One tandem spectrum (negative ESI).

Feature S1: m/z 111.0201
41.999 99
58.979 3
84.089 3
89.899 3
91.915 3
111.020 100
Composition C4H3N2O2-; not identified further. Estimated probability 0.99. Retention 129 s. Collision energy 77.
Assigned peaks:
- 111.020 precursor
- 41.999 CNO- (loss of C3H3NO)

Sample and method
Organism: Escherichia coli
Mass spectrometer: Thermo Orbitrap Exploris 240
Time: 0 h
Material: bacterial cell pellet
Dose: 4x MIC
Strain: clinical isolate
Title: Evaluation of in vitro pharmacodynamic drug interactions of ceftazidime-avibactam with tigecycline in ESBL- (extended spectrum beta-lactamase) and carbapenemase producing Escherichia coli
